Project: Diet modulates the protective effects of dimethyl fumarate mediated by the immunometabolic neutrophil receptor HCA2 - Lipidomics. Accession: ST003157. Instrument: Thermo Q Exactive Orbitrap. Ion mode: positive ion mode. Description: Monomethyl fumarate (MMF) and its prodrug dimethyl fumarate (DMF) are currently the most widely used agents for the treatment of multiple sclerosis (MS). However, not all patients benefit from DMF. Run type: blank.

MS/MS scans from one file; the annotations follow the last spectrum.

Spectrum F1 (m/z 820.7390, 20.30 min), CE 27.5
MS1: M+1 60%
81.0703|58 [C6H9+] 83.0857|57 [C6H11+] 91.9500|34 95.0859|48 [C7H11+]
109.1014|33 [C8H13+] 123.1170|37 [C9H15+] 521.4617|35 [C33H61O4+] 549.4883|100 [C35H65O4+]
575.5076|47 [C37H67O4+] 767.1968|35
Spectrum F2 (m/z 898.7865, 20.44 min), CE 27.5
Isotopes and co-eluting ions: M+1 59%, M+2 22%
67.0547|31 [C5H7+] 81.0699|39 [C6H9+] 83.0859|32 [C6H11+] 91.9492|82
95.0859|70 [C7H11+] 109.1016|44 [C8H13+] 599.5023|91 [C39H67O4+] 601.5202|100 [C39H69O4+]
603.5380|32 [C39H71O4+] 607.7458|24
Spectrum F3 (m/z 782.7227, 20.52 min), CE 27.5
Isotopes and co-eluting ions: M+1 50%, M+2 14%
57.0703|46 [C4H9+] 71.0859|29 [C5H11+] 81.0704|29 [C6H9+] 85.1016|51 [C6H13+]
91.9528|94 95.0859|47 [C7H11+] 293.0858|29 509.4580|100 [C32H61O4+]
523.4712|95 [C33H63O4+] 537.4901|52 [C34H65O4+]
Spectrum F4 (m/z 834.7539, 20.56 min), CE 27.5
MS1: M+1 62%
81.0699|55 [C6H9+] 91.9495|100 95.0859|68 [C7H11+] 97.1022|33 [C7H13+]
109.1018|33 [C8H13+] 121.1018|39 [C9H13+] 535.4731|49 [C34H63O4+] 563.5027|97 [C36H67O4+]
575.5070|31 [C37H67O4+] 618.5250|31
Spectrum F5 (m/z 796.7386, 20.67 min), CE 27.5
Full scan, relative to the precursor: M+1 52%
57.0706|37 [C4H9+] 71.0859|31 [C5H11+] 81.0705|31 [C6H9+] 91.9519|100
95.0860|31 [C7H11+] 438.3252|28 484.3971|26 523.4747|91 [C33H63O4+]
537.4946|45 664.6022|25
Spectrum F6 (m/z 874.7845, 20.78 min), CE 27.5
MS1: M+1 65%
81.0704|38 [C6H9+] 91.9529|71 95.0861|57 [C7H11+] 109.1018|33 [C8H13+]
121.1020|45 [C9H13+] 135.1177|32 [C10H15+] 575.5089|100 [C37H67O4+] 577.5210|58 [C37H69O4+]
601.5211|83 [C39H69O4+] 603.5397|43 [C39H71O4+]
Spectrum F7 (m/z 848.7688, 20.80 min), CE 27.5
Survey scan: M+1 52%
81.0702|62 [C6H9+] 83.0857|51 [C6H11+] 91.9524|79 95.0859|66 [C7H11+]
109.1014|47 [C8H13+] 121.1018|54 [C9H13+] 135.1171|49 [C10H15+] 549.4876|100 [C35H65O4+]
575.5049|84 [C37H67O4+] 577.5193|100 [C37H69O4+]
Spectrum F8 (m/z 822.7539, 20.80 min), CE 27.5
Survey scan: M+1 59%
57.0704|38 [C4H9+] 71.0858|36 [C5H11+] 81.0700|33 [C6H9+] 83.0856|37 [C6H11+]
85.1015|32 [C6H13+] 95.0860|43 [C7H11+] 109.1015|36 [C8H13+] 313.2748|37 [C19H37O3+]
549.4904|100 [C35H65O4+] 551.5048|79 [C35H67O4+]
Spectrum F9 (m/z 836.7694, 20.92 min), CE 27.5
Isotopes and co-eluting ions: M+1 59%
81.0702|44 [C6H9+] 83.0858|49 [C6H11+] 85.1014|30 [C6H13+] 91.9505|82
95.0858|65 [C7H11+] 109.1017|46 [C8H13+] 537.4885|54 [C34H65O4+] 563.5065|100 [C36H67O4+]
565.5197|49 [C36H69O4+] 577.5189|35 [C37H69O4+]
Spectrum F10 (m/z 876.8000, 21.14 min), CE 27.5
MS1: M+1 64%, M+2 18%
67.0546|13 [C5H7+] 81.0701|15 [C6H9+] 83.0856|16 [C6H11+] 91.9520|15
95.0860|23 [C7H11+] 97.1014|15 [C7H13+] 109.1015|15 [C8H13+] 265.2540|17 [C18H33O+]
577.5199|100 [C37H69O4+] 603.5363|48 [C39H71O4+]
Spectrum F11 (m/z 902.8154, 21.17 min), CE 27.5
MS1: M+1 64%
67.0545|10 [C5H7+] 69.0701|10 [C5H9+] 81.0700|15 [C6H9+] 83.0858|13 [C6H11+]
95.0858|20 [C7H11+] 97.1017|12 [C7H13+] 109.1017|13 [C8H13+] 121.1015|12 [C9H13+]
265.2531|22 [C18H33O+] 603.5369|100 [C39H71O4+]
Spectrum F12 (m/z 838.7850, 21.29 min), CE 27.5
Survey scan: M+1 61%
71.0858|47 [C5H11+] 85.1017|37 [C6H13+] 91.9518|80 95.0860|73 [C7H11+]
109.1017|32 [C8H13+] 226.9520|47 537.4913|38 [C34H65O4+] 551.5070|55 [C35H67O4+]
565.5200|100 [C36H69O4+] 579.5378|38 [C37H71O4+]
Spectrum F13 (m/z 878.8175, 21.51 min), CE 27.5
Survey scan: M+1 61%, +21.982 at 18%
69.0703|27 [C5H9+] 71.0858|49 [C5H11+] 91.9490|95 95.0858|60 [C7H11+]
109.1016|32 [C8H13+] 112.0227|28 247.7207|31 577.5179|100 [C37H69O4+]
579.5358|66 [C37H71O4+] 605.5553|56 [C39H73O4+]
Spectrum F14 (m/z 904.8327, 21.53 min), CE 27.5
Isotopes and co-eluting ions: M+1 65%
69.0703|22 [C5H9+] 81.0704|28 [C6H9+] 83.0861|24 [C6H11+] 91.9485|39
91.9544|38 97.1019|20 [C7H13+] 109.1024|27 [C8H13+] 518.7212|23
603.5359|60 [C39H71O4+] 605.5521|100 [C39H73O4+]
Spectrum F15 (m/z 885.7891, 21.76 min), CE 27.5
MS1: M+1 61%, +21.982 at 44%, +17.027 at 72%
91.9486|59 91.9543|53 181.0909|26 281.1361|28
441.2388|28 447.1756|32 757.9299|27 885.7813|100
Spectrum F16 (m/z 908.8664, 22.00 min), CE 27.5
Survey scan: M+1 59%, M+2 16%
71.0858|31 [C5H11+] 81.0703|25 [C6H9+] 85.1013|34 [C6H13+] 91.9510|92
95.0859|32 [C7H11+] 97.1012|29 [C7H13+] 109.1018|29 [C8H13+] 123.1176|22 [C9H15+]
607.5665|100 [C39H75O4+] 635.5984|28 [C41H79O4+]
Spectrum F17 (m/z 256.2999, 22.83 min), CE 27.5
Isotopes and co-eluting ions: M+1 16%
60.0811|1 [C3H10N+] 91.9541|1 144.8551|1 256.3005|100 [C17H38N+ (precursor)]
Spectrum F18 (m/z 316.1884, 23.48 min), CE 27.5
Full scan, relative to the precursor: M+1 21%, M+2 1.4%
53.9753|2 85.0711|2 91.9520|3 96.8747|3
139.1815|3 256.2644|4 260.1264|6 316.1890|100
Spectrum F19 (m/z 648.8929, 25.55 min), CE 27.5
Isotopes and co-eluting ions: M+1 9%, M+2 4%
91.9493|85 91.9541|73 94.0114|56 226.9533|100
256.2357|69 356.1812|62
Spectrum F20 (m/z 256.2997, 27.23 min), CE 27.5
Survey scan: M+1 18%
52.0588|1 57.0703|1 [C4H9+] 60.0813|1 [C3H10N+] 91.9504|1
256.3007|100 [C17H38N+ (precursor)]
Spectrum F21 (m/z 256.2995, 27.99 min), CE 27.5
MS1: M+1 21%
57.0703|1 [C4H9+] 60.0812|1 [C3H10N+] 133.0604|1 135.0983|1
256.3005|100 [C17H38N+ (precursor)]
Spectrum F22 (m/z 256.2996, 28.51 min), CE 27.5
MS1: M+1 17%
57.0704|1 [C4H9+] 60.0811|1 [C3H10N+] 79.9497|1 95.8878|1
223.9655|1 256.3006|100 [C17H38N+ (precursor)]

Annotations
F1 (820.7390): Composition C51H98NO6+; not identified further. Likely class: Glycerolipids.
F2 (898.7865): Lipid: TG 54:5 (C57H100O6, [M+NH4]+).
F3 (782.7227): Composition C48H96NO6+; not identified further. Likely class: Glycerolipids. Confidence 0.97.
F4 (834.7539): Lipid: TG 49:2 (C52H96O6, [M+NH4]+).
F5 (796.7386): triacylglycerol; TG 46:0; C49H94O6; [M+NH4]+.
F6 (874.7845): triacylglycerol; TG 52:3; C55H100O6; [M+NH4]+.
F7 (848.7688): Composition C53H102NO6+; not identified further. Likely class: Glycerolipids.
F8 (822.7539): Lipid: TG 48:1 (C51H96O6, [M+NH4]+).
F9 (836.7694): triacylglycerol; TG 49:1; C52H98O6; [M+NH4]+.
F10 (876.8000): Level 3: TG 52:2 | C55H102O6 | [M+NH4]+.
F11 (902.8154): triacylglycerol; TG 54:3; C57H104O6; [M+NH4]+.
F12 (838.7850): [M+NH4]+ of TG 49:0, C52H100O6 (rule-based lipid annotation).
F13 (878.8175): [M+NH4]+ of TG 52:1, C55H104O6 (rule-based lipid annotation).
F14 (904.8327): [M+NH4]+ of TG 54:2, C57H106O6 (rule-based lipid annotation).
F15 (885.7891): Not annotated.
F16 (908.8664): triacylglycerol; TG 54:0; C57H110O6; [M+NH4]+.
F17 (256.2999): Composition C17H38N+; not identified further. Likely class: Organonitrogen compounds. Confidence 0.96.
F18 (316.1884): No annotation.
F19 (648.8929): No confident match or formula.
F20 (256.2997): Composition C17H38N+; not identified further. Confidence 1.00.
Structure candidates for C17H38N [M]+, most likely first: Trimethyltetradecylammonium, CCCCCCCCCCCCCC[N+](C)(C)C: 0.42; not listed: 0.58
F21 (256.2995): Composition C17H38N+; not identified further. Confidence 1.00.
F22 (256.2996): Composition C17H38N+; not identified further. Confidence 1.00.
Structure candidates for C17H38N [M]+, most likely first: Trimethyltetradecylammonium, CCCCCCCCCCCCCC[N+](C)(C)C: 0.41; not listed: 0.59
